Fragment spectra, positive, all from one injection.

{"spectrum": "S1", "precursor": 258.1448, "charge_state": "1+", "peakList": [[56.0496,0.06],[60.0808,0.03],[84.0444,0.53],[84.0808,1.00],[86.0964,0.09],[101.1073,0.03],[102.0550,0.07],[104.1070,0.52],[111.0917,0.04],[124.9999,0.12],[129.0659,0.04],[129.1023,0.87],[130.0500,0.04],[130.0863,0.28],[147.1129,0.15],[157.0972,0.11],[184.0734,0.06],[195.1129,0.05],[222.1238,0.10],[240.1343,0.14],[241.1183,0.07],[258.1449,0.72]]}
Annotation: The ion is C11H20N3O4+. Class: Carboxylic acids and derivatives. Confidence 1.00. Observed at 39 s.
Peaks: 258.1449 = C11H20N3O4+ precursor; 241.1183 = C11H17N2O4+ (loss of NH3); 240.1343 = C11H18N3O3+ (loss of H2O); 222.1238 = C11H16N3O2+ (loss of 2 H2O); 195.1129 = C10H15N2O2+ (loss of CH5NO2); 157.0972 = C7H13N2O2+; 147.1129 = C6H15N2O2+; 130.0863 = C6H12NO2+; 129.1023 = C6H13N2O+; 104.1070 = C5H14NO+; 102.0550 = C4H8NO2+; 86.0964 = C5H12N+; 84.0808 = C5H10N+; 84.0444 = C4H6NO+; 56.0496 = C3H6N+

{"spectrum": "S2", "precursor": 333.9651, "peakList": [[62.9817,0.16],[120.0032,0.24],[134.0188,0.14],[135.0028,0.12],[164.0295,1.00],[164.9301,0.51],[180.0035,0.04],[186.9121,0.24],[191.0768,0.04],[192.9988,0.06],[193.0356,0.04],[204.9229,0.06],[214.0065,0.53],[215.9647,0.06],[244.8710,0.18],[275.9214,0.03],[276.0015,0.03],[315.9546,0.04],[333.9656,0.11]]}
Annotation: Unassigned. Observed at 33 s.

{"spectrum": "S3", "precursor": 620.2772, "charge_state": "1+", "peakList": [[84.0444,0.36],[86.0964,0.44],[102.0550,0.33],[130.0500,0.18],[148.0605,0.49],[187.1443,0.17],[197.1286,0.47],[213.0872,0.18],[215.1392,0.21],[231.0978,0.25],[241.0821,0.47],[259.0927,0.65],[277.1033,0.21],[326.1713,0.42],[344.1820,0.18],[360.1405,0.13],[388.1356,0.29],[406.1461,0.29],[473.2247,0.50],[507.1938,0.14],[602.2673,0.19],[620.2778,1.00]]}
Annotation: Ion C25H42N5O13+, likely [M+H]+ of C25H41N5O13; structure open. Class: Polypeptides. Confidence 0.98. Observed at 43 s.
Peaks: 620.2778 = C25H42N5O13+ precursor; 602.2673 = C25H40N5O12+ (loss of H2O); 507.1938 = C19H31N4O12+; 473.2247 = C20H33N4O9+; 406.1461 = C15H24N3O10+; 388.1356 = C15H22N3O9+; 360.1405 = C14H22N3O8+; 344.1820 = C15H26N3O6+; 326.1713 = C15H24N3O5+; 277.1033 = C10H17N2O7+; 259.0927 = C10H15N2O6+; 241.0821 = C10H13N2O5+; 231.0978 = C9H15N2O5+; 215.1392 = C10H19N2O3+; 213.0872 = C9H13N2O4+; 197.1286 = C10H17N2O2+; 187.1443 = C9H19N2O2+; 148.0605 = C5H10NO4+; 130.0500 = C5H8NO3+; 102.0550 = C4H8NO2+; 86.0964 = C5H12N+; 84.0444 = C4H6NO+
Chance of each structure for C25H41N5O13 [M+H]+: CC(C)CC(N)C(=O)NC(C(=O)NC(CCC(=O)O)C(=O)NC(CCC(=O)O)C(=O)NC(CCC(=O)O)C(=O)O)C(C)O (in silico) 0.09; CCC(C)C(N)C(=O)NC(C(=O)NC(CCC(=O)O)C(=O)NC(CCC(=O)O)C(=O)NC(CCC(=O)O)C(=O)O)C(C)O (in silico) 0.04; something else 0.87

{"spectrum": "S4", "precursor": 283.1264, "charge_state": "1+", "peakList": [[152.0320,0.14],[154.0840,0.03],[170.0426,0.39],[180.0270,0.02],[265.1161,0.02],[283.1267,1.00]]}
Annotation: Ion C11H20N2NaO5+, likely [M+Na]+ of C11H20N2O5; structure open. Class: Carboxylic acids and derivatives. Confidence 0.99. Observed at 41 s.
Peaks: 283.1267 = C11H20N2NaO5+ precursor; 265.1161 = C11H18N2NaO4+ (loss of H2O); 180.0270 = C6H7NNaO4+; 170.0426 = C5H9NNaO4+; 154.0840 = C6H13NNaO2+; 152.0320 = C5H7NNaO3+
Chance of each structure for C11H20N2O5 [M+Na]+: gamma-Glutamylleucine, CC(C)CC(NC(=O)CCC(N)C(=O)O)C(=O)O 0.13; gamma-Glu-Ile, CCC(C)C(NC(=O)CCC(N)C(=O)O)C(=O)O 0.05; Leu-Glu, CC(C)CC(N)C(=O)NC(CCC(=O)O)C(=O)O 0.04; Glu-Leu, CC(C)CC(NC(=O)C(N)CCC(=O)O)C(=O)O 0.03; something else 0.75

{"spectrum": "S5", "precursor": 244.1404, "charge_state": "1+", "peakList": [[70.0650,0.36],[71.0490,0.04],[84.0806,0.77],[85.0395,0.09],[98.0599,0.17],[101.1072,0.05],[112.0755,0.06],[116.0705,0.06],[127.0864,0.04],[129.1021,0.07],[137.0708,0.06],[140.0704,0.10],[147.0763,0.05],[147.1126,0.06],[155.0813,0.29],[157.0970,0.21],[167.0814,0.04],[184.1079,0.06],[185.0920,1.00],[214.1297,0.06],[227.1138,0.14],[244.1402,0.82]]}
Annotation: Ion C9H18N5O3+, likely [M+H]+ of C9H17N5O3; structure open. Class: Carboxylic acids and derivatives. Confidence 0.96. Observed at 40 s.
Peaks: 244.1402 = C9H18N5O3+ precursor; 227.1138 = C9H15N4O3+ (loss of NH3); 214.1297 = C8H16N5O2+ (loss of CH2O); 185.0920 = C8H13N2O3+ (loss of CH5N3); 184.1079 = C8H14N3O2+ (loss of CH4N2O); 167.0814 = C8H11N2O2+ (loss of CH7N3O); 157.0970 = C7H13N2O2+ (loss of C2H5N3O); 155.0813 = C7H11N2O2+ (loss of C2H7N3O); 147.1126 = C6H15N2O2+ (loss of C3H3N3O); 147.0763 = C5H11N2O3+ (loss of C4H7N3); 140.0704 = C7H10NO2+; 137.0708 = C7H9N2O+; 129.1021 = C6H13N2O+; 127.0864 = C6H11N2O+; 116.0705 = C5H10NO2+; 112.0755 = C6H10NO+; 101.1072 = C5H13N2+; 98.0599 = C5H8NO+; 85.0395 = C3H5N2O+; 84.0806 = C5H10N+; 71.0490 = C4H7O+; 70.0650 = C4H8N+

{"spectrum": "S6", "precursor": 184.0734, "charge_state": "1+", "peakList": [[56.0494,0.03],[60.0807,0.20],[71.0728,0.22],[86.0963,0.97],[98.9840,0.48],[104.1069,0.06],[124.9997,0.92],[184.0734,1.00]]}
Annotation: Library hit: Phosphocholine; C5H15NO4P; [M]+; C[N+](C)(C)CCOP(=O)(O)O. Belongs to Organic nitrogen compounds / Organonitrogen compounds. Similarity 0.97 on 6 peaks. Observed at 33 s.
Peaks: 184.0734 = C5H15NO4P+ precursor; 124.9997 = C2H6O4P+ (loss of C3H9N); 104.1069 = C5H14NO+ choline; 98.9840 = H4O4P+ (loss of C5H11N); 86.0963 = C5H12N+ (loss of H3PO4); 60.0807 = C3H10N+ protonated trimethylamine; 56.0494 = C3H6N+

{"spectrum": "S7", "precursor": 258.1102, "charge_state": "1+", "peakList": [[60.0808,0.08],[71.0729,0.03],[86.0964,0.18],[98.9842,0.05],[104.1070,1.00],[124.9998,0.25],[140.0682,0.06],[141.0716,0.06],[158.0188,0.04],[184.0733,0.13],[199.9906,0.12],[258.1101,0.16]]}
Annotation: C8H20NO6P, seen as [M+H]+. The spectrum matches Glycero-3-phosphocholine, C[N+](C)(C)CCOP(=O)([O-])OCC(O)CO (MSI level 2). No standard was run, so an isomer is possible. Class: Lipids and lipid-like molecules / Glycerophospholipids. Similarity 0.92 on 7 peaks. Observed at 34 s.
Peaks: 258.1101 = C8H21NO6P+ precursor; 184.0733 = C5H15NO4P+ (loss of C3H6O2); 124.9998 = C2H6O4P+; 104.1070 = C5H14NO+; 98.9842 = H4O4P+; 86.0964 = C5H12N+; 60.0808 = C3H10N+

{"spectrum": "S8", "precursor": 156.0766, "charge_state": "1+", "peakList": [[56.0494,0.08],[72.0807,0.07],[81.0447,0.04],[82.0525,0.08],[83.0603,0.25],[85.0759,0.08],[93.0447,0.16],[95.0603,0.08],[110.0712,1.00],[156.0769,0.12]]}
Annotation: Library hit: histidine; C6H9N3O2; [M+H]+; NC(Cc1c[nH]cn1)C(=O)O. Class: Organic acids and derivatives > Carboxylic acids and derivatives. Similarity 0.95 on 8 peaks. Observed at 38 s.
Peaks: 156.0769 = C6H10N3O2+ precursor; 110.0712 = C5H8N3+ histidine immonium; 95.0603 = C5H7N2+ (loss of CH3NO2); 93.0447 = C5H5N2+ (loss of CH5NO2); 83.0603 = C4H7N2+ (piece *Cc1c[nH]cn1); 81.0447 = C4H5N2+ (piece *Cc1c[nH]cn1); 56.0494 = C3H6N+

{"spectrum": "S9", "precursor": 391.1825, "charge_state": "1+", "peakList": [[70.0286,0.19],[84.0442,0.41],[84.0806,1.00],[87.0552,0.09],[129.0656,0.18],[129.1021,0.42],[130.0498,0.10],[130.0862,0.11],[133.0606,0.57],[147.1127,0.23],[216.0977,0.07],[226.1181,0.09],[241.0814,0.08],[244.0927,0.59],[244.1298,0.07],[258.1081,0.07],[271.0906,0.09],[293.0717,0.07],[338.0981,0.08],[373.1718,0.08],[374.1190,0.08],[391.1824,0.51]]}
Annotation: Ion C15H27N4O8+, likely [M+H]+ of C15H26N4O8; structure open. Confidence 0.99. Observed at 32 s.
Peaks: 391.1824 = C15H27N4O8+ precursor; 373.1718 = C15H25N4O7+ (loss of H2O); 293.0717 = C8H13N4O8+ (loss of C7H14); 258.1081 = C10H16N3O5+; 244.1298 = C10H18N3O4+; 244.0927 = C9H14N3O5+; 241.0814 = C10H13N2O5+; 226.1181 = C10H16N3O3+; 216.0977 = C8H14N3O4+; 147.1127 = C6H15N2O2+; 133.0606 = C4H9N2O3+; 130.0862 = C6H12NO2+; 130.0498 = C5H8NO3+; 129.1021 = C6H13N2O+; 129.0656 = C5H9N2O2+; 87.0552 = C3H7N2O+; 84.0806 = C5H10N+; 84.0442 = C4H6NO+; 70.0286 = C3H4NO+

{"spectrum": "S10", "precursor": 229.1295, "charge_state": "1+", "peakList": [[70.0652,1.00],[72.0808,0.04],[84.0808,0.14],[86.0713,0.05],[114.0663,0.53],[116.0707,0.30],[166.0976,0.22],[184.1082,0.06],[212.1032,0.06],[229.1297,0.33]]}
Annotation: Formula C9H16N4O3, ion [M+H]+. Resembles N(delta)-(5-Methyl-4-oxo-2-imidazolin-2-yl)ornithine (C1(=O)NC(NCCCC(N)C(=O)O)=NC1C) but not peak for peak; possibly an isomer. The spectrum does not separate it from Cc1[nH]c(NCCCC(N)C(=O)O)nc1O. Class: Organic acids and derivatives / Carboxylic acids and derivatives. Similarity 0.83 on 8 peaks. Observed at 41 s.
Peaks: 229.1297 = C9H17N4O3+ precursor; 212.1032 = C9H14N3O3+ (loss of NH3); 184.1082 = C8H14N3O2+ (loss of CH3NO); 166.0976 = C8H12N3O+ (loss of CH5NO2); 116.0707 = C5H10NO2+; 114.0663 = C4H8N3O+; 86.0713 = C3H8N3+; 70.0652 = C4H8N+

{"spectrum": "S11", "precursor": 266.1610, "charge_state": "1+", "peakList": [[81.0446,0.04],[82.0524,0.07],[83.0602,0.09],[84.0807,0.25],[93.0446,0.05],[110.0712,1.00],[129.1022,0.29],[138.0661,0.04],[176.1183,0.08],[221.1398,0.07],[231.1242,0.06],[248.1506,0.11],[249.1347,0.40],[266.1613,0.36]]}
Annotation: Ion C12H20N5O2+, likely [M+H]+ of C12H19N5O2; structure open. Class: Carboxylic acids and derivatives. Confidence 0.75. Observed at 42 s.
Peaks: 266.1613 = C12H20N5O2+ precursor; 249.1347 = C12H17N4O2+ (loss of NH3); 248.1506 = C12H18N5O+ (loss of H2O); 231.1242 = C12H15N4O+ (loss of H2O + NH3); 176.1183 = C10H14N3+ (loss of C2H6N2O2); 129.1022 = C6H13N2O+; 110.0712 = C5H8N3+; 93.0446 = C5H5N2+; 84.0807 = C5H10N+; 83.0602 = C4H7N2+; 81.0446 = C4H5N2+
Chance of each structure for C12H19N5O2 [M+H]+: NCCCCC1NC(=O)C(Cc2cnc[nH]2)NC1=O (in silico) 0.15; something else 0.85

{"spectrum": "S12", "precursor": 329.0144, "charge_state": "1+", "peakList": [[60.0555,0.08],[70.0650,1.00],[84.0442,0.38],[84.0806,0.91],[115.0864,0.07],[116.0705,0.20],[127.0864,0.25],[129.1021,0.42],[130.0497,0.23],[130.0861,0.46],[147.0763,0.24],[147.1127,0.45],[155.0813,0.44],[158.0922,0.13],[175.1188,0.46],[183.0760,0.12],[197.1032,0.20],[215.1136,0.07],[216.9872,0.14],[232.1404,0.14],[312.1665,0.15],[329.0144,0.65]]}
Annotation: The ion is C9H11N2NaO8P+. This ion alone may not settle the call. Confidence 0.97. Observed at 44 s.
Peaks: 329.0144 = C9H11N2NaO8P+ precursor; 216.9872 = C5H7NaO6P+; 183.0760 = C8H11N2O3+; 155.0813 = C7H11N2O2+; 130.0497 = C5H8NO3+; 127.0864 = C6H11N2O+; 116.0705 = C5H10NO2+; 84.0806 = C5H10N+; 84.0442 = C4H6NO+; 70.0650 = C4H8N+

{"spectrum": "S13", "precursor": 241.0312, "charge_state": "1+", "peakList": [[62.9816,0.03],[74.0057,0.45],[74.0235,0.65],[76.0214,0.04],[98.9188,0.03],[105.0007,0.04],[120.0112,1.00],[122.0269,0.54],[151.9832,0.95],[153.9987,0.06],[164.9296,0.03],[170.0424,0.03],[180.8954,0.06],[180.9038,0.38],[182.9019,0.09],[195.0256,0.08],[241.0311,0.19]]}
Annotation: Neutral formula C6H12N2O4S2 ([M+H]+); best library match Cystine, SMILES O=C(O)C(N)CSSCC(N)C(=O)O. No standard was run, so an isomer is possible. (Organic acids and derivatives / Carboxylic acids and derivatives). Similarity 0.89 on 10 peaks. Observed at 33 s.
Peaks: 241.0311 = C6H13N2O4S2+ precursor; 195.0256 = C5H11N2O2S2+ (loss of CH2O2); 153.9987 = C3H8NO2S2+ (loss of C3H5NO2); 151.9832 = C3H6NO2S2+ (loss of C3H7NO2); 122.0269 = C3H8NO2S+; 120.0112 = C3H6NO2S+; 105.0007 = C3H5O2S+; 76.0214 = C2H6NS+; 74.0235 = C2H4NO2+; 74.0057 = C2H4NS+

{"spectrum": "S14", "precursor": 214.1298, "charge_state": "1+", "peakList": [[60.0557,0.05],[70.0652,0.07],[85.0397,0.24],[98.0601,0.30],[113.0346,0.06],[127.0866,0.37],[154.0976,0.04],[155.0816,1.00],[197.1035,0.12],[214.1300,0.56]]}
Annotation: Ion C8H16N5O2+, likely [M+H]+ of C8H15N5O2; structure open. Class: Carboxylic acids and derivatives. Confidence 1.00. Observed at 42 s.
Peaks: 214.1300 = C8H16N5O2+ precursor; 197.1035 = C8H13N4O2+ (loss of NH3); 155.0816 = C7H11N2O2+ (loss of CH5N3); 154.0976 = C7H12N3O+ (loss of CH4N2O); 127.0866 = C6H11N2O+ (loss of C2H5N3O); 113.0346 = C4H5N2O2+; 98.0601 = C5H8NO+; 85.0397 = C3H5N2O+; 70.0652 = C4H8N+
Chance of each structure for C8H15N5O2 [M+H]+: 2-[3-[(2S)-3,6-dioxopiperazin-2-yl]propyl]guanidine, NC(N)=NCCCC1NC(=O)CNC1=O 0.46; something else 0.54

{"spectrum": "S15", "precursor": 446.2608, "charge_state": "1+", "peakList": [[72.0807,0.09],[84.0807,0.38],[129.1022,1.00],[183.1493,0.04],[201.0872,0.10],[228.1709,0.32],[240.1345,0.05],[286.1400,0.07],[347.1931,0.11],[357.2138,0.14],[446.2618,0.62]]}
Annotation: Ion C19H36N5O7+, likely [M+H]+ of C19H35N5O7; structure open. Class: Carboxylic acids and derivatives. Confidence 0.97. Observed at 42 s.
Peaks: 446.2618 = C19H36N5O7+ precursor; 357.2138 = C16H29N4O5+ (loss of C3H7NO2); 347.1931 = C14H27N4O6+ (loss of C5H9NO); 286.1400 = C12H20N3O5+; 240.1345 = C11H18N3O3+; 228.1709 = C11H22N3O2+; 201.0872 = C8H13N2O4+; 183.1493 = C10H19N2O+; 129.1022 = C6H13N2O+; 84.0807 = C5H10N+; 72.0807 = C4H10N+

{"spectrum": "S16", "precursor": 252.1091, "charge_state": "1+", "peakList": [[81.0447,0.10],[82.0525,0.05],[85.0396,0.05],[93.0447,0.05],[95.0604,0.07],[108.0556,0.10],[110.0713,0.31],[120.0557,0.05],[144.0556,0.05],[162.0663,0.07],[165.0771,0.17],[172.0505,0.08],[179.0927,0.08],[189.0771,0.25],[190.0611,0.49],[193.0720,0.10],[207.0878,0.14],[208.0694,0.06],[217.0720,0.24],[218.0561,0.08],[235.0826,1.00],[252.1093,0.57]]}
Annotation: Ion C10H14N5O3+, likely [M+H]+ of C10H13N5O3; structure open. Class: Carboxylic acids and derivatives. Confidence 0.81. Observed at 42 s.
Peaks: 252.1093 = C10H14N5O3+ precursor; 235.0826 = C10H11N4O3+ (loss of NH3); 217.0720 = C10H9N4O2+ (loss of H2O + NH3); 207.0878 = C9H11N4O2+ (loss of CH3NO); 193.0720 = C8H9N4O2+ (loss of C2H5NO); 190.0611 = C9H8N3O2+ (loss of CH6N2O); 189.0771 = C9H9N4O+ (loss of CH5NO2); 179.0927 = C8H11N4O+ (loss of C2H3NO2); 172.0505 = C9H6N3O+ (loss of CH8N2O2); 165.0771 = C7H9N4O+ (loss of C3H5NO2); 162.0663 = C8H8N3O+ (loss of C2H6N2O2); 144.0556 = C8H6N3+; 120.0557 = C6H6N3+; 110.0713 = C5H8N3+; 108.0556 = C5H6N3+; 95.0604 = C5H7N2+; 93.0447 = C5H5N2+; 85.0396 = C3H5N2O+; 81.0447 = C4H5N2+
Chance of each structure: NC(=O)CC1NC(=O)C(Cc2cnc[nH]2)NC1=O as [M+H]+ (in silico) 0.20; Asparaginyl-Histidine, NC(=O)CC(N)C(=O)NC(Cc1c[nH]cn1)C(=O)O as [M+H-H2O]+ 0.04; something else 0.76

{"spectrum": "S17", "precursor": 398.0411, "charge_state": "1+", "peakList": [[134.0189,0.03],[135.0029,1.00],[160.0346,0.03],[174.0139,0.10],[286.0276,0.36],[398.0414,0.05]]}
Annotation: Unassigned. Observed at 36 s.

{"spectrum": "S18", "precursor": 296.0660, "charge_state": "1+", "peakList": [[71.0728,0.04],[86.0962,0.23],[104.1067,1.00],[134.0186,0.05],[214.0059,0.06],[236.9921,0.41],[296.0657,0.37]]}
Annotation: C8H20NO6P, seen as [M+K]+; assigned to Glycero-3-phosphocholine, C[N+](C)(C)CCOP(=O)([O-])OCC(O)CO. Class: Glycerophospholipids. Confidence 0.95. Observed at 35 s.
Peaks: 296.0657 = C8H20KNO6P+ precursor; 236.9921 = C5H11KO6P+ (piece *CCOP(=O)([O-])OCC(O)CO); 104.1067 = C5H14NO+ choline; 86.0962 = C5H12N+
Chance of each structure for C8H20NO6P [M+K]+: Glycero-3-phosphocholine, C[N+](C)(C)CCOP(=O)([O-])OCC(O)CO 0.95; something else 0.05

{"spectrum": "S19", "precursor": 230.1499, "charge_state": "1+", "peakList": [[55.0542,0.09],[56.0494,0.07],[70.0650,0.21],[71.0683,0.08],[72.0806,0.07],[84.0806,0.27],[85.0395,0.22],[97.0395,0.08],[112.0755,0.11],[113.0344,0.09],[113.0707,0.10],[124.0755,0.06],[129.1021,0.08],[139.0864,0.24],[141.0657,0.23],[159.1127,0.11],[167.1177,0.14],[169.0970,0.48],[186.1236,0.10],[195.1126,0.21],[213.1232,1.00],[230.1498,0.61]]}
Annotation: Ion C10H20N3O3+, likely [M+H]+ of C10H19N3O3; structure open. Confidence 0.83. Observed at 40 s.
Peaks: 230.1498 = C10H20N3O3+ precursor; 213.1232 = C10H17N2O3+ (loss of NH3); 195.1126 = C10H15N2O2+ (loss of H2O + NH3); 186.1236 = C8H16N3O2+ (loss of C2H4O); 169.0970 = C8H13N2O2+ (loss of C2H7NO); 167.1177 = C9H15N2O+ (loss of CH5NO2); 159.1127 = C7H15N2O2+ (loss of C3H5NO); 141.0657 = C6H9N2O2+ (loss of C4H11NO); 139.0864 = C7H11N2O+ (loss of C3H9NO2); 129.1021 = C6H13N2O+; 124.0755 = C7H10NO+; 113.0707 = C5H9N2O+; 113.0344 = C4H5N2O2+; 112.0755 = C6H10NO+; 97.0395 = C4H5N2O+; 85.0395 = C3H5N2O+; 84.0806 = C5H10N+; 72.0806 = C4H10N+; 70.0650 = C4H8N+; 56.0494 = C3H6N+; 55.0542 = C4H7+
Chance of each structure for C10H19N3O3 [M+H]+: CC(O)C1NC(=O)C(CCCCN)NC1=O (in silico) 0.13; something else 0.87

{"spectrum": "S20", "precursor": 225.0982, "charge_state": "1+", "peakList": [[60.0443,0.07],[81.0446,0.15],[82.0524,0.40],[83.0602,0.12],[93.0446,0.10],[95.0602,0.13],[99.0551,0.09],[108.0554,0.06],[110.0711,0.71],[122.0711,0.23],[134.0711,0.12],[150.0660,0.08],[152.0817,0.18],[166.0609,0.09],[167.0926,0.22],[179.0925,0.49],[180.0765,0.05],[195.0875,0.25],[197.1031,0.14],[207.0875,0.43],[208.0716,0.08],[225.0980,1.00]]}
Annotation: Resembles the [M+H]+ spectrum of Ser-His (NC(CO)C(=O)NC(Cc1cnc[nH]1)C(=O)O, m/z 243.1088); the precursor differs by -H2O. That gives C9H13N4O3+. The formula is firmer than the structure. Observed at 41 s.
Peaks: 225.0980 = C9H13N4O3+ precursor; 208.0716 = C9H10N3O3+ (loss of NH3); 207.0875 = C9H11N4O2+ (loss of H2O); 197.1031 = C8H13N4O2+ (loss of CO); 195.0875 = C8H11N4O2+ (loss of CH2O); 180.0765 = C8H10N3O2+ (loss of CH3NO); 179.0925 = C8H11N4O+ (loss of CH2O2); 167.0926 = C7H11N4O+ (loss of C2H2O2); 166.0609 = C7H8N3O2+ (loss of C2H5NO); 152.0817 = C7H10N3O+ (loss of C2H3NO2); 150.0660 = C7H8N3O+ (loss of C2H5NO2); 134.0711 = C7H8N3+ (loss of C2H5NO3); 122.0711 = C6H8N3+; 110.0711 = C5H8N3+; 108.0554 = C5H6N3+; 99.0551 = C4H7N2O+; 95.0602 = C5H7N2+; 93.0446 = C5H5N2+; 83.0602 = C4H7N2+; 81.0446 = C4H5N2+; 60.0443 = C2H6NO+

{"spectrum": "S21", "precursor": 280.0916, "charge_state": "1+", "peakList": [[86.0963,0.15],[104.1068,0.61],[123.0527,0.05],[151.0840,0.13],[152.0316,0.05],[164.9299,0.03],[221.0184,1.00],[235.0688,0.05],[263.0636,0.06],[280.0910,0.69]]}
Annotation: C8H20NO6P, seen as [M+Na]+; assigned to Glycero-3-phosphocholine, C[N+](C)(C)CCOP(=O)([O-])OCC(O)CO. Class: Glycerophospholipids. Confidence 0.97. Observed at 37 s.
Peaks: 280.0910 = C8H20NNaO6P+ precursor; 221.0184 = C5H11NaO6P+ (piece *CCOP(=O)([O-])OCC(O)CO); 104.1068 = C5H14NO+ choline; 86.0963 = C5H12N+
Chance of each structure for C8H20NO6P [M+Na]+: Glycero-3-phosphocholine, C[N+](C)(C)CCOP(=O)([O-])OCC(O)CO 0.97; something else 0.03

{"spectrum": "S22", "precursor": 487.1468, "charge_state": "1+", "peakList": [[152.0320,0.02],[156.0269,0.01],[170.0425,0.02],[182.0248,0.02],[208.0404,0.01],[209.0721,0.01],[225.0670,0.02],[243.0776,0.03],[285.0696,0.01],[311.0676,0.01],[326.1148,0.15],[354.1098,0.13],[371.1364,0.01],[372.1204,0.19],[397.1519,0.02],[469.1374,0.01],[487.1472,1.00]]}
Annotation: Ion C17H28N4NaO9S+, likely [M+Na]+ of C17H28N4O9S; structure open. Class: Polypeptides. This ion alone may not settle the call. Confidence 0.90. Observed at 39 s.
Peaks: 487.1472 = C17H28N4NaO9S+ precursor; 397.1519 = C15H26N4NaO5S+ (loss of C2H2O4); 372.1204 = C13H23N3NaO6S+; 354.1098 = C13H21N3NaO5S+; 326.1148 = C12H21N3NaO4S+; 311.0676 = C11H16N2NaO5S+; 209.0721 = C8H14N2NaOS+; 208.0404 = C8H11NNaO2S+; 182.0248 = C6H9NNaO2S+; 170.0425 = C5H9NNaO4+; 152.0320 = C5H7NNaO3+

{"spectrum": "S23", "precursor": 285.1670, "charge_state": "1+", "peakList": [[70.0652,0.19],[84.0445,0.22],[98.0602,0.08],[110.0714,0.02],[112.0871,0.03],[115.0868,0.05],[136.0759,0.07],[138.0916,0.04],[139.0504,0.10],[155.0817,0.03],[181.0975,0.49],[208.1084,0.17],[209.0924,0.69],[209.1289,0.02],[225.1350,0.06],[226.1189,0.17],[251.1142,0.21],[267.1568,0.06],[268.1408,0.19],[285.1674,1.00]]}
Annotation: Ion C11H21N6O3+, likely [M+H]+ of C11H20N6O3; structure open. Class: Carboxylic acids and derivatives. Confidence 0.85. Observed at 46 s.
Peaks: 285.1674 = C11H21N6O3+ precursor; 268.1408 = C11H18N5O3+ (loss of NH3); 267.1568 = C11H19N6O2+ (loss of H2O); 226.1189 = C10H16N3O3+ (loss of CH5N3); 225.1350 = C10H17N4O2+ (loss of CH4N2O); 208.1084 = C10H14N3O2+ (loss of CH7N3O); 181.0975 = C9H13N2O2+; 155.0817 = C7H11N2O2+; 139.0504 = C6H7N2O2+; 138.0916 = C8H12NO+; 136.0759 = C8H10NO+; 115.0868 = C5H11N2O+; 98.0602 = C5H8NO+; 84.0445 = C4H6NO+; 70.0652 = C4H8N+
Chance of each structure for C11H20N6O3 [M+H]+: N=C(N)NCCCC1NC(=O)C(CCC(N)=O)NC1=O (in silico) 0.14; something else 0.86

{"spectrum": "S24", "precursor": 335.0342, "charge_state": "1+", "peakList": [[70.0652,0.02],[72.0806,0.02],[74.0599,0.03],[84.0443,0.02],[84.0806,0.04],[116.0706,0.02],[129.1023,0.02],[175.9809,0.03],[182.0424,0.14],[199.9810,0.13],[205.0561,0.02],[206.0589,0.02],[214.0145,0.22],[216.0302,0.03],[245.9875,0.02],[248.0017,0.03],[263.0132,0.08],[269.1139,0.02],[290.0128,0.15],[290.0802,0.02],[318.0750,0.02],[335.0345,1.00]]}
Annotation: Ion C9H16N2NaO6S2+, likely [M+Na]+ of C9H16N2O6S2; structure open. Class: Carboxylic acids and derivatives. Confidence 0.99. Observed at 39 s.
Peaks: 335.0345 = C9H16N2NaO6S2+ precursor; 290.0128 = C8H13NNaO5S2+ (loss of CH3NO); 263.0132 = C6H12N2NaO4S2+ (loss of C3H4O2); 248.0017 = C6H11NNaO4S2+ (loss of C3H5NO2); 216.0302 = C6H11NNaO4S+; 214.0145 = C6H9NNaO4S+; 199.9810 = C5H7NNaO2S2+; 182.0424 = C6H9NNaO4+; 129.1023 = C6H13N2O+; 116.0706 = C5H10NO2+; 84.0806 = C5H10N+; 84.0443 = C4H6NO+; 74.0599 = C3H8NO+; 72.0806 = C4H10N+; 70.0652 = C4H8N+
Chance of each structure for C9H16N2O6S2 [M+Na]+: CC(O)C(=O)NC(CSSCC(N)C(=O)O)C(=O)O (in silico) 0.11; CC(NC(CSSCC(N)C(=O)O)C(=O)O)C(=O)O 0.08; something else 0.81

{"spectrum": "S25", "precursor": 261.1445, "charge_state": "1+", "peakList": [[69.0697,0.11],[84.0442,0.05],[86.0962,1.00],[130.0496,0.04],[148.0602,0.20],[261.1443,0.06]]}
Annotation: Level 2: Leu-Glu | C11H20N2O5 | [M+H]+ | C(=O)(O)C(CCC(=O)O)NC(=O)C(N)CC(C)C Could also be Isoleucylglutamate (CCC(C)C(N)C(=O)NC(CCC(=O)O)C(=O)O). Class: Organic acids and derivatives / Carboxylic acids and derivatives. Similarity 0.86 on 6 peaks. Observed at 41 s.
Peaks: 261.1443 = C11H21N2O5+ precursor; 148.0602 = C5H10NO4+; 130.0496 = C5H8NO3+; 86.0962 = C5H12N+; 84.0442 = C4H6NO+; 69.0697 = C5H9+

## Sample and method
Sample origin: Bifidobacterium longum
MS platform: Orbitrap Fusion Lumos
Study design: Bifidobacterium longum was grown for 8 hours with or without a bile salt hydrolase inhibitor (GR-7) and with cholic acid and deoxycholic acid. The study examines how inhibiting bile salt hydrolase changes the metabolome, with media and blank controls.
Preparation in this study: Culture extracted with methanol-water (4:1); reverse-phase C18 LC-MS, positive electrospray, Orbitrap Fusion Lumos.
Treatment: cholic acid and deoxycholic acid without GR-7
Extract: methanol-water (4:1)
Material: culture
Time: 8 hours
Method: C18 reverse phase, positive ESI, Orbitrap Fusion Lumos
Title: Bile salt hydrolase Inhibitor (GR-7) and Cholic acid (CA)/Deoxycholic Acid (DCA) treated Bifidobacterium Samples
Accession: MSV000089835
